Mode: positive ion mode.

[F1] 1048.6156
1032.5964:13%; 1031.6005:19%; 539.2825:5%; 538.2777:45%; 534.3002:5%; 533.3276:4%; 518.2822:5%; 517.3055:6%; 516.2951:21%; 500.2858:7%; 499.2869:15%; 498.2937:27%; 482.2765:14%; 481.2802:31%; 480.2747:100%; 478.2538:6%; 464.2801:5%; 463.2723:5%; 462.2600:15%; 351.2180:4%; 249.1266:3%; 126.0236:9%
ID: Composition C52H94N3O14S2+; not identified further. Another ion of the same compound would help confirm this. Confidence 0.98. Elutes at 4.3 min.
Assigned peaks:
  1032.5964: C52H92N2O14S2+•

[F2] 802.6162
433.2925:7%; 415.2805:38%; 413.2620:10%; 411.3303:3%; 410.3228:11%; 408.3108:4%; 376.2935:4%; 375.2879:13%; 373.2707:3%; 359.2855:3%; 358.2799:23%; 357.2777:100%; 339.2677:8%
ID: Composition C48H84NO8+; not identified further. Another ion of the same compound would help confirm this. Confidence 0.93. Elutes at 6.2 min.
Assigned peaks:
  339.2677: C24H35O+
  357.2777: C24H37O2+
  375.2879: C24H39O3+

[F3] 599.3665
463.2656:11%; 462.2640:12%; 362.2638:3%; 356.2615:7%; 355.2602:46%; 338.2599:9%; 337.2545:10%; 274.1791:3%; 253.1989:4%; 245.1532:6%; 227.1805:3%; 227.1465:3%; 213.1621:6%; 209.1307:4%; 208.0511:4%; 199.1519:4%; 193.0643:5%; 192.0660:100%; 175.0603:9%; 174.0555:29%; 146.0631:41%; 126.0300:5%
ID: Likely formula C34H47NO7 ([M+NH4]+, ion C34H51N2O7+). Confidence 0.94. Elutes at 6.3 min.
Assigned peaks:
  174.0555: C10H8NO2+
  192.0660: C10H10NO3+
  193.0643: C14H9O+
  245.1532: C16H21O2+
  337.2545: C24H33O+
  355.2602: C19H35N2O4+
  462.2640: C26H38O7+•
Ranked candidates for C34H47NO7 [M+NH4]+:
  CC(CCC(=O)O)C1CCC2C3C(O)CC4CC(OC(=O)CC5C(=O)Nc6ccccc65)CCC4(C)C3CC(O)C12C (in silico) (15%)
  something else (85%)

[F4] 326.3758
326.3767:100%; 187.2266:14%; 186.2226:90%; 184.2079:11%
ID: [M]+ of C22H48N: Didecyl-dimethylammonium, CCCCCCCCCC[N+](C)(C)CCCCCCCCCC, or an isomer much like it. Confidence 0.96. Elutes at 8.2 min.
Assigned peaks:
  186.2226: C12H28N+
  326.3767: C22H48N+ (precursor)
Ranked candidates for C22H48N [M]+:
  Didecyl-dimethylammonium, CCCCCCCCCC[N+](C)(C)CCCCCCCCCC (96%)
  something else (4%)

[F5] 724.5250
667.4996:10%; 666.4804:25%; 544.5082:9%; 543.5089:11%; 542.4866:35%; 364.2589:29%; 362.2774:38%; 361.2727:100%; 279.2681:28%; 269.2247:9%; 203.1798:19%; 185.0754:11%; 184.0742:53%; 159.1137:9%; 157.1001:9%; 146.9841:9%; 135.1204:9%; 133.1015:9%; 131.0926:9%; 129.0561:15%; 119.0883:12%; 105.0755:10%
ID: Composition C41H75NO7P+; not identified further. Confidence 0.94. Elutes at 8.6 min.
Assigned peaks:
  133.1015: C10H13+
  146.9841: C4H4O4P+
  184.0742: C5H15NO4P+
  203.1798: C15H23+
  279.2681: C19H35O+
  361.2727: C23H37O3+
  544.5082: C36H66NO2+

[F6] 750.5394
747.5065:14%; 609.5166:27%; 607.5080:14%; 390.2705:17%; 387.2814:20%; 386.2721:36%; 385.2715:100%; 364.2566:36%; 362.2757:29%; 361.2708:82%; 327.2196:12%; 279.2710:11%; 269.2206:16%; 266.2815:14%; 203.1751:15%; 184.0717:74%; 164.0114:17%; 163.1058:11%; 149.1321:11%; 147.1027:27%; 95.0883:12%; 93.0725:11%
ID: Composition C43H77NO7P+; not identified further. Confidence 0.95. Elutes at 8.9 min.
Assigned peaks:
  147.1027: C7H15O3+
  149.1321: C11H17+
  164.0114: C4H7NO4P+
  327.2196: C21H29NO2+•
  385.2715: C18H42O6P+

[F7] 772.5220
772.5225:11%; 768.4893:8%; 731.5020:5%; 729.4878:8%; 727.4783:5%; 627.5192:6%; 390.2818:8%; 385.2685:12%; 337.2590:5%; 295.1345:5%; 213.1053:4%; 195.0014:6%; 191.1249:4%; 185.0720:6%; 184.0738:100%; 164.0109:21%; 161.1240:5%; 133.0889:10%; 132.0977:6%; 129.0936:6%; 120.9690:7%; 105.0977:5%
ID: Composition C43H76NNaO7P+; not identified further. Another ion of the same compound would help confirm this. Confidence 0.93. Elutes at 9.0 min.
Assigned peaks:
  120.9690: C2H2O4P+
  133.0889: C9H11N+•
  295.1345: C19H19O3+
  390.2818: C27H36NO+
  729.4878: C41H71NaO7P+

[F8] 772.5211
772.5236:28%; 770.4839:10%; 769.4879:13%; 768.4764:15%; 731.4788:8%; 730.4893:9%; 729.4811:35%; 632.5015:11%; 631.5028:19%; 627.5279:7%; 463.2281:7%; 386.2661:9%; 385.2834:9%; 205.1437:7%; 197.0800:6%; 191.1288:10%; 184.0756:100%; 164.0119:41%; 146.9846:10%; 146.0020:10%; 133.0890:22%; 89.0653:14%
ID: Composition C43H76NNaO7P+; not identified further. Another ion of the same compound would help confirm this. Confidence 0.95. Elutes at 9.5 min.
Assigned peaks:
  133.0890: C9H11N+•
  146.9846: C4H4O4P+
  184.0756: C12H10NO+
  191.1288: C9H19O4+
  205.1437: C10H21O4+
  385.2834: C20H43NaO3P+
  729.4811: C41H71NaO7P+
  772.5236: C43H76NNaO7P+ (precursor)

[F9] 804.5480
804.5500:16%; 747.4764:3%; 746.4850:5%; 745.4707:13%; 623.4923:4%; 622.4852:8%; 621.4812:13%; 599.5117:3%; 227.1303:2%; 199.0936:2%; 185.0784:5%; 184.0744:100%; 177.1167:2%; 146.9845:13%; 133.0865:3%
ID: [M+H]+ of PC 38:7, C46H78NO8P. Confidence 0.91. Elutes at 9.5 min.
Assigned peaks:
  146.9845: C4H4O4P+
  184.0744: C5H15NO4P+
  622.4852: C40H64NO4+
  804.5500: C46H79NO8P+ (precursor)

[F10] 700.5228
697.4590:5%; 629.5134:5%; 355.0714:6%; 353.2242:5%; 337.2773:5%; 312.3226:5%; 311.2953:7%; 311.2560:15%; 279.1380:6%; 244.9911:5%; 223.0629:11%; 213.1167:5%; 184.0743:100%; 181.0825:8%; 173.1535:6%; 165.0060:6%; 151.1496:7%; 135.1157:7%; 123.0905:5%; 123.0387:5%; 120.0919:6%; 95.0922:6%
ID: Ion formula probably C39H75NO7P+. Confidence 0.77. Elutes at 9.9 min.
Assigned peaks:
  173.1535: C10H21O2+
  184.0743: C5H15NO4P+
  279.1380: C19H19O2+
  311.2953: C20H39O2+
  353.2242: C20H34O3P+

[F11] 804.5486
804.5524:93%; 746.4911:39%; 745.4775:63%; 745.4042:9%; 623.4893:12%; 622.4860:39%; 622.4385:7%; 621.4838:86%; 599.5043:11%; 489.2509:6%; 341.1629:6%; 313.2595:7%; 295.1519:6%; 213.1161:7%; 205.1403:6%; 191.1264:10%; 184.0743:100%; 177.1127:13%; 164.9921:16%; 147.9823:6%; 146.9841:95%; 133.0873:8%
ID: Composition C44H80NNaO8P+; not identified further. Confidence 0.98. Elutes at 10.1 min.
Assigned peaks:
  146.9841: C4H4O4P+
  164.9921: C2H7NaO5P+
  295.1519: C14H24NaO5+
  745.4775: C41H71NaO8P+
  746.4911: C41H72NaO8P+•
  804.5524: C44H80NNaO8P+ (precursor)

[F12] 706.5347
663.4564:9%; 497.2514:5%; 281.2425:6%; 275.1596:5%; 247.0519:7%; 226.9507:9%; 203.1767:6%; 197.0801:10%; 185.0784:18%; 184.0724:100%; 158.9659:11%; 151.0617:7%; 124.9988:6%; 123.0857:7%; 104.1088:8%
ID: phosphatidylcholine; PC 30:0; C38H76NO8P; [M+H]+. Elutes at 11.0 min.
Assigned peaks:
  184.0724: C9H12O4+•
  197.0801: C10H13O4+
  247.0519: C13H12O3P+

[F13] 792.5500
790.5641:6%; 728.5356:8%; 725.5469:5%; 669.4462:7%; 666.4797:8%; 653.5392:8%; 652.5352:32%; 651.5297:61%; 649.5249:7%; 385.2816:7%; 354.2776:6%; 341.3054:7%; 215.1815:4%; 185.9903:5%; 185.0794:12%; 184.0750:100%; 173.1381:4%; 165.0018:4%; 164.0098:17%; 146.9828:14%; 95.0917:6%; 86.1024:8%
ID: Composition C45H79NO8P+; not identified further. Confidence 0.98. Elutes at 13.2 min.
Assigned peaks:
  184.0750: C12H10NO+
  341.3054: C21H41O3+
  354.2776: C17H41NO4P+
  725.5469: C42H78O7P+

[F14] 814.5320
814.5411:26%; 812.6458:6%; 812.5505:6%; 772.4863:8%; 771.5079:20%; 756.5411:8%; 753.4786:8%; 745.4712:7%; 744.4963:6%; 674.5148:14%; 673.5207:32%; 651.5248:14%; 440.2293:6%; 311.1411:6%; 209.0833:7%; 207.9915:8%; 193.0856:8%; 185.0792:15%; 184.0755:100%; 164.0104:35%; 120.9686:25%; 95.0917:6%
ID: Composition C45H78NNaO8P+; not identified further. Another ion of the same compound would help confirm this. Confidence 0.96. Elutes at 13.2 min.
Assigned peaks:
  120.9686: C2H2O4P+
  184.0755: C12H10NO+
  193.0856: C11H13O3+
  772.4863: C42H72NNaO8P+
  814.5411: C45H78NNaO8P+ (precursor)

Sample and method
Source: Mus musculus
Instrument: maXis 4G
Preparation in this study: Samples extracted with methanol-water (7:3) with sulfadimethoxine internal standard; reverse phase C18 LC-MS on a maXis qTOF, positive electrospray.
This injection: material: feces; treatment: taurocholic acid gavage; extract: methanol-water (7:3)
Data set: Bile acids gavage experiment
MassIVE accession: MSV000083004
